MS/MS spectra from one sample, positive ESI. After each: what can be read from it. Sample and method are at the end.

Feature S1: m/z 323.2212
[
323.222	27 precursor
291.195	16 C18H27O3+ (loss of CH4O)
291.122	16
273.184	14 C18H25O2+ (loss of CH6O2)
263.128	14
231.137	14
231.101	22
217.122	14
203.106	21
189.091	15
161.096	14 C11H13O+
149.096	14 C10H13O+
123.080	15 C8H11O+
121.101	22 C9H13+
119.085	17 C9H11+
109.065	100 C7H9O+
107.085	18 C8H11+
95.085	16 C7H11+
95.049	17 C6H7O+
93.070	18 C7H9+
81.070	87 C6H9+
79.054	16 C6H7+
]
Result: The ion is C19H31O4+. Estimated probability 1.00. Retention time: 9.0 min.

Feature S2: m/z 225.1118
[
225.111	12 precursor
193.122	34
193.085	10 C11H13O3+ (loss of CH4O)
179.106	10 C11H15O2+ (loss of CH2O2)
175.111	15
165.127	25
165.091	100 C10H13O2+ (loss of C2H4O2)
157.101	7
151.111	10 C10H15O+ (loss of C2H2O3)
147.116	35 C11H15+ (loss of CH2O4)
137.096	20 C9H13O+ (loss of C3H4O3)
133.101	10 C10H13+ (loss of C2H4O4)
123.080	7 C8H11O+
119.085	13 C9H11+
109.101	21 C8H13+
109.065	7 C7H9O+
107.085	7 C8H11+
105.070	9 C8H9+
95.085	10 C7H11+
93.070	8 C7H9+
91.054	7 C7H7+
81.070	12 C6H9+
]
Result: The ion is C12H17O4+. Estimated probability 1.00. Retention time: 9.0 min.

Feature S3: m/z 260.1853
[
243.158	8 C13H23O4+ (loss of NH3)
229.143	100 C12H21O4+ (loss of CH5N)
225.148	3
211.132	4
193.122	10 C12H17O2+ (loss of CH9NO2)
175.111	8 C12H15O+ (loss of CH11NO3)
165.127	19 C11H17O+ (loss of C2H9NO3)
157.101	5 C12H13+
147.116	30 C11H15+
123.117	6 C9H15+
121.101	3
119.085	3
105.070	4
91.054	2
81.070	6 C6H9+
]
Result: The ion is C13H26NO4+. Estimated probability 1.00. Retention time: 9.0 min.

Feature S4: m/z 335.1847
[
335.183	100 precursor
303.158	54 C18H23O4+ (loss of CH4O)
303.122	19
285.148	30 C18H21O3+ (loss of CH6O2)
275.163	38 C17H23O3+ (loss of C2H4O2)
275.128	27 C16H19O4+ (loss of C3H8O)
261.148	22 C16H21O3+ (loss of C3H6O2)
257.153	30 C17H21O2+ (loss of C2H6O3)
243.137	22 C16H19O2+ (loss of C3H8O3)
243.100	26
215.106	32 C14H15O2+
201.127	19 C14H17O+
187.111	21 C13H15O+
173.095	21 C12H13O+
159.116	18 C12H15+
149.059	23 C9H9O2+
145.101	20 C11H13+
125.096	25 C8H13O+
107.085	27 C8H11+
97.101	19 C7H13+
95.085	19 C7H11+
93.070	20 C7H9+
]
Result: The ion is C19H27O5+. Estimated probability 1.00. Retention time: 9.1 min.

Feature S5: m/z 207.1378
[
207.138	100 precursor
189.127	66 C13H17O+ (loss of H2O)
179.142	23 C12H19O+ (loss of CO)
179.106	16 C11H15O2+ (loss of C2H4)
175.075	22
171.116	30 C13H15+ (loss of 2 H2O)
165.091	16 C10H13O2+ (loss of C3H6)
161.132	62 C12H17+ (loss of CH2O2)
161.096	15 C11H13O+ (loss of C2H6O)
147.116	69 C11H15+ (loss of C2H4O2)
147.080	48 C10H11O+ (loss of C3H8O)
133.101	58 C10H13+ (loss of C3H6O2)
123.080	34 C8H11O+ (loss of C5H8O)
121.101	18 C9H13+ (loss of C4H6O2)
119.085	64 C9H11+ (loss of C4H8O2)
109.065	23 C7H9O+ (loss of C6H10O)
107.085	26 C8H11+
105.070	40 C8H9+
95.085	22 C7H11+
93.070	24 C7H9+
91.054	25 C7H7+
81.070	25 C6H9+
]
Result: The ion is C13H19O2+. Estimated probability 1.00. Retention time: 9.0 min.

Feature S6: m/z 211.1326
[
211.132	8 precursor
183.138	6 C11H19O2+ (loss of CO)
179.106	14 C11H15O2+ (loss of CH4O)
155.070	50 C8H11O3+ (loss of C4H8)
151.111	11 C10H15O+ (loss of C2H4O2)
147.116	5 C11H15+ (loss of CH2O2 + H2O)
141.054	16 C7H9O3+ (loss of C5H10)
137.096	17 C9H13O+ (loss of C3H6O2)
133.101	12 C10H13+ (loss of C2H6O3)
123.116	6 C9H15+ (loss of C3H4O3)
123.044	38 C7H7O2+ (loss of C5H12O)
119.085	6 C9H11+ (loss of C3H8O3)
109.101	10 C8H13+
107.085	9 C8H11+
105.070	6 C8H9+
95.085	9 C7H11+
95.049	10 C6H7O+
81.070	9 C6H9+
81.033	100 C5H5O+
67.054	5 C5H7+
57.070	75 C4H9+
57.034	5 C3H5O+
]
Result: The ion is C12H19O3+. Estimated probability 1.00. Retention time: 9.1 min.

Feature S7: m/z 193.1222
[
193.122	100 precursor
175.111	69 C12H15O+ (loss of H2O)
165.127	70 C11H17O+ (loss of CO)
165.091	14 C10H13O2+ (loss of C2H4)
157.101	37 C12H13+ (loss of 2 H2O)
147.116	97 C11H15+ (loss of CH2O2)
133.101	68 C10H13+ (loss of C2H4O2)
133.065	27 C9H9O+ (loss of C3H8O)
123.080	15 C8H11O+ (loss of C4H6O)
121.101	16 C9H13+ (loss of C3H4O2)
119.085	55 C9H11+ (loss of C3H6O2)
109.065	23 C7H9O+ (loss of C5H8O)
107.085	23 C8H11+ (loss of C4H6O2)
105.070	49 C8H9+ (loss of C4H8O2)
97.065	14 C6H9O+ (loss of C6H8O)
95.085	22 C7H11+ (loss of C5H6O2)
95.049	15 C6H7O+ (loss of C6H10O)
93.070	24 C7H9+
91.054	34 C7H7+
81.070	30 C6H9+
79.054	14 C6H7+
67.054	17 C5H7+
]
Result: The ion is C12H17O2+. Estimated probability 1.00. Retention time: 9.0 min.

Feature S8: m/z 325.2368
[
293.138	40
289.215	46 C19H29O2+ (loss of 2 H2O)
275.200	100 C18H27O2+ (loss of CH6O2)
233.116	41
215.106	30
159.117	39 C12H15+
151.112	32 C10H15O+
149.096	30 C10H13O+
147.117	39 C11H15+
145.101	41 C11H13+
133.101	71 C10H13+
121.101	47 C9H13+
119.085	43 C9H11+
111.080	37 C7H11O+
109.101	35 C8H13+
107.085	51 C8H11+
105.070	37 C8H9+
99.080	54 C6H11O+
95.085	47 C7H11+
93.070	34 C7H9+
83.085	31 C6H11+
81.070	47 C6H9+
]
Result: The ion is C19H33O4+. Estimated probability 1.00. Retention time: 9.1 min.

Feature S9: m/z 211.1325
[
211.132	17 precursor
183.138	27 C11H19O2+ (loss of CO)
175.111	27 C12H15O+ (loss of 2 H2O)
165.127	27 C11H17O+ (loss of CH2O2)
157.101	30 C12H13+ (loss of 3 H2O)
147.116	100 C11H15+ (loss of CH2O2 + H2O)
133.101	42 C10H13+ (loss of C2H6O3)
123.117	41 C9H15+ (loss of C3H4O3)
123.080	18 C8H11O+ (loss of C4H8O2)
121.101	25 C9H13+ (loss of C3H6O3)
119.085	46 C9H11+ (loss of C3H8O3)
109.065	18 C7H9O+
107.085	18 C8H11+
105.070	44 C8H9+
97.065	19 C6H9O+
95.085	16 C7H11+
91.054	34 C7H7+
85.028	18 C4H5O2+
81.070	71 C6H9+
79.054	14 C6H7+
69.070	17 C5H9+
67.054	27 C5H7+
]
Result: The ion is C12H19O3+. Estimated probability 1.00. Retention time: 9.0 min.

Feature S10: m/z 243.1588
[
229.143	67 C12H21O4+ (loss of CH2)
211.132	37 C12H19O3+ (loss of CH4O)
197.132	19
193.122	29 C12H17O2+ (loss of CH6O2)
183.138	21 C11H19O2+ (loss of C2H4O2)
183.117	33
179.106	29 C11H15O2+ (loss of C2H8O2)
175.112	22 C12H15O+ (loss of CH8O3)
165.127	59 C11H17O+ (loss of C2H6O3)
151.111	27 C10H15O+ (loss of C3H8O3)
147.116	58 C11H15+ (loss of C2H8O4)
133.101	57 C10H13+
125.096	25 C8H13O+
123.117	32 C9H15+
119.085	22 C9H11+
107.085	34 C8H11+
105.070	20 C8H9+
95.085	22 C7H11+
91.054	24 C7H7+
85.028	100 C4H5O2+
81.070	31 C6H9+
67.054	23 C5H7+
]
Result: Ion C13H23O4+, likely [M+H]+ of C13H22O4; structure open. Estimated probability 0.84. Retention time: 9.1 min.

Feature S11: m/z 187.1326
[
159.116	12
159.080	8
155.106	100 C9H15O2+ (loss of CH4O)
145.101	11
137.096	35 C9H13O+ (loss of CH6O2)
131.085	10
127.111	13 C8H15O+ (loss of C2H4O2)
119.085	25 C9H11+ (loss of CH8O3)
113.059	9 C6H9O2+ (loss of C4H10O)
109.101	51 C8H13+ (loss of C2H6O3)
101.059	6 C5H9O2+ (loss of C5H10O)
99.080	9 C6H11O+ (loss of C4H8O2)
95.085	94 C7H11+ (loss of C3H8O3)
93.070	17 C7H9+ (loss of C3H10O3)
91.054	7 C7H7+ (loss of C3H12O3)
85.028	18 C4H5O2+
81.070	7 C6H9+
71.085	9 C5H11+
71.049	10 C4H7O+
69.033	7 C4H5O+
67.054	20 C5H7+
55.054	11 C4H7+
]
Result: Ion C10H19O3+, likely [M+H]+ of C10H18O3; structure open. Estimated probability 0.98. Retention time: 9.0 min.

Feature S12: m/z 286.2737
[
286.274	65 precursor
268.263	100 C17H34NO+ (loss of H2O)
118.086	2
104.070	6
100.075	13 C5H10NO+
86.060	31 C4H8NO+
85.101	4 C6H13+
71.085	7 C5H11+
58.065	2
57.070	9 C4H9+
]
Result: Level 3: related to the [M+H]+ ion of 3-hydroxyoctadecanoyl amylamine, CCCCCCCCCCCCCCCC(O)CC(=O)NCCCCC, with -C6H12 (-84.0939 Da). 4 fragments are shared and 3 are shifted. That gives C17H35NO2 ([M+H]+). The formula is firmer than the structure. Retention time: 9.1 min.

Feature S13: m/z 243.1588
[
229.143	100 C12H21O4+ (loss of CH2)
211.132	9 C12H19O3+ (loss of CH4O)
193.122	18 C12H17O2+ (loss of CH6O2)
175.111	24 C12H15O+ (loss of CH8O3)
165.127	38 C11H17O+ (loss of C2H6O3)
157.101	14 C12H13+ (loss of CH10O4)
147.117	79 C11H15+ (loss of C2H8O4)
133.101	11 C10H13+
123.117	18 C9H15+
121.101	9 C9H13+
119.085	11 C9H11+
109.065	4
107.085	8 C8H11+
105.070	12 C8H9+
97.065	7 C6H9O+
95.085	4
93.070	4 C7H9+
91.054	10 C7H7+
85.028	13 C4H5O2+
81.070	19 C6H9+
69.070	4
67.054	6 C5H7+
]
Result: The ion is C13H23O4+. Estimated probability 1.00. Retention time: 9.0 min.

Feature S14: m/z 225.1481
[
225.148	7 precursor
207.137	7 C13H19O2+ (loss of H2O)
193.122	13 C12H17O2+ (loss of CH4O)
179.143	5 C12H19O+ (loss of CH2O2)
165.127	22 C11H17O+ (loss of C2H4O2)
165.091	6 C10H13O2+ (loss of C3H8O)
151.111	100 C10H15O+ (loss of C3H6O2)
151.028	6
147.117	8 C11H15+ (loss of C2H6O3)
141.091	13 C8H13O2+ (loss of C5H8O)
133.101	6 C10H13+ (loss of C3H8O3)
123.080	7 C8H11O+
119.085	5 C9H11+
115.039	5 C5H7O3+
109.065	4 C7H9O+
105.070	5 C8H9+
95.085	9 C7H11+
95.049	4
85.065	5 C5H9O+
83.049	4
81.070	7 C6H9+
79.054	4
]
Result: The ion is C13H21O3+. Estimated probability 1.00. Retention time: 9.1 min.

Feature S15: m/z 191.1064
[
191.106	95 precursor
173.096	39 C12H13O+ (loss of H2O)
163.111	100 C11H15O+ (loss of CO)
149.096	20 C10H13O+ (loss of C2H2O)
147.116	11 C11H15+ (loss of CO2)
145.101	51 C11H13+ (loss of CH2O2)
135.116	24 C10H15+ (loss of C2O2)
135.080	9 C9H11O+ (loss of C3H4O)
131.085	37 C10H11+ (loss of C2H4O2)
121.101	27 C9H13+ (loss of C3H2O2)
121.064	8 C8H9O+ (loss of C4H6O)
119.085	17 C9H11+ (loss of C3H4O2)
117.070	11 C9H9+ (loss of C3H6O2)
107.085	26 C8H11+ (loss of C4H4O2)
105.070	10 C8H9+ (loss of C4H6O2)
97.065	8 C6H9O+ (loss of C6H6O)
93.070	23 C7H9+ (loss of C5H6O2)
91.054	13 C7H7+
81.070	12 C6H9+
79.054	13 C6H7+
67.054	12 C5H7+
55.018	7 C3H3O+
]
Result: The ion is C12H15O2+. Estimated probability 1.00. Retention time: 9.1 min.

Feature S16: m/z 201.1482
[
183.080	13
173.095	3
169.122	7 C10H17O2+ (loss of CH4O)
169.064	3
151.111	11 C10H15O+ (loss of CH6O2)
145.101	2
141.127	5 C9H17O+ (loss of C2H4O2)
133.101	8 C10H13+ (loss of CH8O3)
123.116	100 C9H15+ (loss of C2H6O3)
95.085	2
85.065	2
81.070	63 C6H9+
67.054	32 C5H7+
]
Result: Ion C11H21O3+, likely [M+H]+ of C11H20O3; structure open. Estimated probability 0.94. Retention time: 9.1 min.

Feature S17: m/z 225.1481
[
225.148	15 precursor
193.122	33 C12H17O2+ (loss of CH4O)
193.086	9
179.106	9 C11H15O2+ (loss of C2H6O)
175.111	16 C12H15O+ (loss of CH6O2)
165.127	22 C11H17O+ (loss of C2H4O2)
165.091	100 C10H13O2+ (loss of C3H8O)
151.111	10 C10H15O+ (loss of C3H6O2)
147.116	32 C11H15+ (loss of C2H6O3)
137.096	20 C9H13O+ (loss of C4H8O2)
133.101	9 C10H13+ (loss of C3H8O3)
123.080	8 C8H11O+
121.101	6 C9H13+
119.085	12 C9H11+
109.101	21 C8H13+
109.065	7 C7H9O+
107.085	6 C8H11+
105.070	10 C8H9+
95.085	9 C7H11+
93.070	7 C7H9+
91.054	6 C7H7+
81.070	12 C6H9+
]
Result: The ion is C13H21O3+. Estimated probability 1.00. Retention time: 9.0 min.

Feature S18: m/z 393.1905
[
393.189	100 precursor
361.163	42 C20H25O6+ (loss of CH4O)
343.153	27 C20H23O5+ (loss of CH6O2)
333.169	38 C19H25O5+ (loss of C2H4O2)
329.138	24 C19H21O5+ (loss of C2H8O2)
315.158	39 C19H23O4+ (loss of C2H6O3)
301.143	53 C18H21O4+ (loss of C3H8O3)
301.107	25
287.163	29 C18H23O3+
287.127	28 C17H19O4+
283.132	38 C18H19O3+
273.148	39 C17H21O3+
255.138	43 C17H19O2+
241.122	43 C16H17O2+
227.106	29 C15H15O2+
213.127	32 C15H17O+
213.091	26 C14H13O2+
199.111	26 C14H15O+
171.116	26 C13H15+
157.101	27 C12H13+
107.085	24 C8H11+
95.085	24 C7H11+
]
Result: Ion C21H29O7+, likely [M+H]+ of C21H28O7; structure open. Estimated probability 0.87. Retention time: 9.0 min.

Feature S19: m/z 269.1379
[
255.159	8
237.147	8
237.111	51 C13H17O4+ (loss of CH4O)
209.117	19 C12H17O3+ (loss of C2H4O2)
205.086	8 C12H13O3+ (loss of C2H8O2)
195.101	100 C11H15O3+ (loss of C3H6O2)
191.106	8 C12H15O2+ (loss of C2H6O3)
181.158	12 C12H21O+ (loss of C2O4)
177.091	23 C11H13O2+ (loss of C3H8O3)
167.106	30 C10H15O2+
159.080	7 C11H11O+
153.091	11 C9H13O2+
149.096	23 C10H13O+
139.111	9 C9H15O+
135.080	15 C9H11O+
131.085	11 C10H11+
121.101	16 C9H13+
111.044	10 C6H7O2+
107.085	24 C8H11+
95.085	9 C7H11+
93.070	9 C7H9+
81.070	9 C6H9+
]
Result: Ion C14H21O5+, likely [M+H]+ of C14H20O5; structure open. Estimated probability 0.95. Retention time: 9.1 min.

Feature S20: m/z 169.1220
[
169.122	6 precursor
151.111	6 C10H15O+ (loss of H2O)
141.127	6 C9H17O+ (loss of CO)
133.101	5 C10H13+ (loss of 2 H2O)
123.116	84 C9H15+ (loss of CH2O2)
109.101	4
109.064	4 C7H9O+ (loss of C3H8O)
95.085	5 C7H11+ (loss of C3H6O2)
91.054	2
85.065	3
81.070	100 C6H9+ (loss of C4H8O2)
71.049	2
69.070	2
67.054	59 C5H7+
57.070	4
55.054	4 C4H7+
]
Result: The ion is C10H17O2+. Estimated probability 1.00. Retention time: 9.1 min.

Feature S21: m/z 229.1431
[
229.143	73 precursor
211.132	39 C12H19O3+ (loss of H2O)
201.127	24
201.090	25
187.111	26
179.106	27 C11H15O2+ (loss of CH6O2)
175.112	28 C12H15O+ (loss of 3 H2O)
169.100	36
165.127	48 C11H17O+ (loss of CH2O2 + H2O)
157.100	28 C12H13+ (loss of H8O4)
151.111	40 C10H15O+ (loss of C2H6O3)
147.116	100 C11H15+ (loss of CH6O4)
137.096	43 C9H13O+ (loss of C3H8O3)
133.101	50 C10H13+ (loss of C2H8O4)
123.117	42 C9H15+
119.085	55 C9H11+
109.101	47 C8H13+
107.085	22 C8H11+
105.070	25 C8H9+
95.085	23 C7H11+
91.054	24 C7H7+
81.070	44 C6H9+
]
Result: The ion is C12H21O4+. Estimated probability 1.00. Retention time: 9.0 min.

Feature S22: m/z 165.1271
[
165.127	100 precursor
147.116	80 C11H15+ (loss of H2O)
147.080	11
137.096	25 C9H13O+ (loss of C2H4)
123.117	12 C9H15+ (loss of C2H2O)
123.080	14 C8H11O+ (loss of C3H6)
123.044	7
121.101	49 C9H13+ (loss of C2H4O)
119.085	55 C9H11+ (loss of C2H6O)
109.101	31 C8H13+ (loss of C3H4O)
109.065	15 C7H9O+ (loss of C4H8)
107.085	21 C8H11+ (loss of C3H6O)
105.070	50 C8H9+ (loss of C3H8O)
97.065	11 C6H9O+ (loss of C5H8)
95.085	28 C7H11+ (loss of C4H6O)
95.049	11 C6H7O+ (loss of C5H10)
93.070	31 C7H9+ (loss of C4H8O)
91.054	31 C7H7+ (loss of C4H10O)
83.049	7 C5H7O+ (loss of C6H10)
81.070	51 C6H9+ (loss of C5H8O)
79.054	17 C6H7+ (loss of C5H10O)
67.054	27 C5H7+ (loss of C6H10O)
]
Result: The ion is C11H17O+. Likely class: Organooxygen compounds. Estimated probability 1.00. Retention time: 9.0 min.

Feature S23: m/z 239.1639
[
239.163	96 precursor
211.168	19 C13H23O2+ (loss of CO)
207.137	78 C13H19O2+ (loss of CH4O)
207.101	82
189.091	33
179.106	100 C11H15O2+ (loss of C3H8O)
161.132	22 C12H17+ (loss of C2H6O3)
161.096	54 C11H13O+ (loss of C3H10O2)
151.075	29 C9H11O2+ (loss of C5H12O)
133.101	45 C10H13+
123.080	19 C8H11O+
119.085	30 C9H11+
113.023	29 C5H5O3+
111.080	21 C7H11O+
109.101	26 C8H13+
109.065	19 C7H9O+
109.028	58 C6H5O2+
107.085	20 C8H11+
95.085	25 C7H11+
93.070	22 C7H9+
81.070	25 C6H9+
67.054	19 C5H7+
]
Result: The ion is C14H23O3+. Estimated probability 0.99. Retention time: 9.0 min.

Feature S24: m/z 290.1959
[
241.143	36
227.127	100 C12H19O4+ (loss of C2H9NO)
209.117	26 C12H17O3+ (loss of C2H11NO2)
191.106	44 C12H15O2+ (loss of C2H13NO3)
181.122	45 C11H17O2+
173.096	6 C12H13O+
163.111	27 C11H15O+
153.127	18 C10H17O+
149.096	4 C10H13O+
147.116	5 C11H15+
145.101	6 C11H13+
135.116	7 C10H15+
131.085	2
121.101	4 C9H13+
119.085	3 C9H11+
115.039	4
111.080	4 C7H11O+
111.044	24 C6H7O2+
109.101	9 C8H13+
83.049	3 C5H7O+
81.070	3
67.054	5
]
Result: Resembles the [M+NH4]+ spectrum of 4-Oxododecanedioic acid (O=C(O)CCCCCCCC(=O)CCC(=O)O, m/z 262.1649); the precursor differs by +C2H4. 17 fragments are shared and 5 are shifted. Ion C14H28NO5+, neutral C14H24O5. The formula is firmer than the structure. Retention time: 9.1 min.

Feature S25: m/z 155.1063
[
155.106	8 precursor
137.096	6 C9H13O+ (loss of H2O)
127.112	9 C8H15O+ (loss of CO)
123.080	8 C8H11O+ (loss of CH4O)
119.085	8 C9H11+ (loss of 2 H2O)
113.963	6
109.101	38 C8H13+ (loss of CH2O2)
109.065	6 C7H9O+ (loss of C2H6O)
99.080	18 C6H11O+ (loss of C3H4O)
99.044	6 C5H7O2+ (loss of C4H8)
95.085	100 C7H11+ (loss of C2H4O2)
95.049	13 C6H7O+ (loss of C3H8O)
93.070	13 C7H9+ (loss of C2H6O2)
91.054	8 C7H7+ (loss of C2H8O2)
85.028	24 C4H5O2+ (loss of C5H10)
81.070	29 C6H9+ (loss of C3H6O2)
81.033	7 C5H5O+ (loss of C4H10O)
71.085	33 C5H11+ (loss of C4H4O2)
71.049	18 C4H7O+ (loss of C5H8O)
69.070	7 C5H9+ (loss of C4H6O2)
67.054	48 C5H7+ (loss of C4H8O2)
55.054	19 C4H7+
]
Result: The ion is C9H15O2+. Estimated probability 1.00. Retention time: 9.1 min.
Possible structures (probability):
- 5-pentyl-3H-furan-2-one, CCCCCC1=CCC(=O)O1 as [M+H]+ 10%
- 4-oxononanoic acid, CCCCCC(=O)CCC(=O)O as [M+H-H2O]+ 6%
- not listed 84%

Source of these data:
Source given for the study: environmental samples
Sample: material: algae extract 45% in marine DOM; method: laboratory 16; extract: PPL solid-phase extraction
Dataset: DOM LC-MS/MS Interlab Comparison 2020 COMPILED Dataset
